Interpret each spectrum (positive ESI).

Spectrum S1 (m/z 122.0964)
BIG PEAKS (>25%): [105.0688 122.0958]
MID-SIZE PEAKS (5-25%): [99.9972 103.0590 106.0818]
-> Ion formula C8H12N+; adduct and structure open. (p = 1.00). RT = 4.8 min.
Peak assignments: 122.0958 = C8H12N+ (precursor); 105.0688 = C8H9+ loss of NH3

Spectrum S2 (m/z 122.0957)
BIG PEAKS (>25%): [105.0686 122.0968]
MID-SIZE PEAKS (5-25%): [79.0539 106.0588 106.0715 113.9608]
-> Ion formula C8H12N+; adduct and structure open. (p = 0.92). RT = 4.9 min.
Peak assignments: 122.0968 = C8H12N+ (precursor); 105.0686 = C8H9+ loss of NH3; 79.0539 = C6H7+ loss of C2H5N

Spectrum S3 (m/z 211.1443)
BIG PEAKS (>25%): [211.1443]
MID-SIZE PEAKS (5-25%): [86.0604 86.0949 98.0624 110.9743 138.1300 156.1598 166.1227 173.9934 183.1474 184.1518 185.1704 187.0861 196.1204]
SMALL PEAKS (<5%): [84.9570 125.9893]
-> Ion formula C11H19N2O2+; adduct and structure open. Likely class: Carboxylic acids and derivatives. (p = 0.96). RT = 4.8 min.
Peak assignments: 211.1443 = C11H19N2O2+ (precursor); 196.1204 = C10H16N2O2+•; 183.1474 = C10H19N2O+ loss of CO; 166.1227 = C10H16NO+ loss of CH3NO; 86.0949 = C5H12N+; 86.0604 = C4H8NO+
Possible structures for C11H18N2O2 [M+H]+ (probability): Cyclo(proline-leucine), CC(C)CC1NC(=O)C2CCCN2C1=O, p=9%; CCCCC1NC(=O)C2CCCN2C1=O, p=4%; not listed, p=87%

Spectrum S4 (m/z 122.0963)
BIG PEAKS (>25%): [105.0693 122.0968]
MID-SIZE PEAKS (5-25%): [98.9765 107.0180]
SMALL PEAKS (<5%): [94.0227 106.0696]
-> Ion formula C8H12N+; adduct and structure open. (p = 1.00). RT = 5.3 min.
Peak assignments: 122.0968 = C8H12N+ (precursor); 105.0693 = C8H9+ loss of NH3

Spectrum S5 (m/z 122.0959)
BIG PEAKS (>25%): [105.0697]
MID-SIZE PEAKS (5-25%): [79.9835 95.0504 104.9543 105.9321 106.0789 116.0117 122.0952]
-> Ion formula C8H12N+; adduct and structure open. (p = 0.99). RT = 4.8 min.
Peak assignments: 122.0952 = C8H12N+ (precursor); 105.0697 = C8H9+ loss of NH3

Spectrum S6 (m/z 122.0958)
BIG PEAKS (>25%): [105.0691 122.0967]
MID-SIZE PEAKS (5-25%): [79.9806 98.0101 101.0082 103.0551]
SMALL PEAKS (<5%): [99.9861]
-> Ion formula C8H12N+; adduct and structure open. (p = 0.99). RT = 4.8 min.
Peak assignments: 122.0967 = C8H12N+ (precursor); 105.0691 = C8H9+ loss of NH3

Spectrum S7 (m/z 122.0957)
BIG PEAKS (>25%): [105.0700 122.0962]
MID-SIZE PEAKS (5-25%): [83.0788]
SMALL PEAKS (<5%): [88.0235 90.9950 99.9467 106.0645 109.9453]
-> Ion formula C8H12N+; adduct and structure open. Likely class: Benzene and substituted derivatives. (p = 1.00). RT = 4.7 min.
Peak assignments: 122.0962 = C8H12N+ (precursor); 105.0700 = C8H9+ loss of NH3

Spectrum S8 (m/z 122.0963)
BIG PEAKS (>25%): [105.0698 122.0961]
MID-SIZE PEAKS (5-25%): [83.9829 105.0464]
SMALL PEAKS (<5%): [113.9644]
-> Ion formula C8H12N+; adduct and structure open. Likely class: Benzene and substituted derivatives. (p = 0.99). RT = 4.4 min.
Peak assignments: 122.0961 = C8H12N+ (precursor); 105.0698 = C8H9+ loss of NH3

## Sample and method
Species named by the depositors: Homo sapiens
Mass spectrometer: maXis
Study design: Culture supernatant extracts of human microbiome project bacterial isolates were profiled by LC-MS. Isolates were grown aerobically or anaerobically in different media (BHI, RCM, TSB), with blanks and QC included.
Strain: Lachnospiraceae sp. 5 1 57FAA
Material: culture supernatant
Extract: SPE, 100% methanol elution
Method: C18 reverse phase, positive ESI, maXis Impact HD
Medium: brain heart infusion broth
Setting: anaerobic
Title: HMP cultures full set
Tags: bacteria, cultures, gut
MassIVE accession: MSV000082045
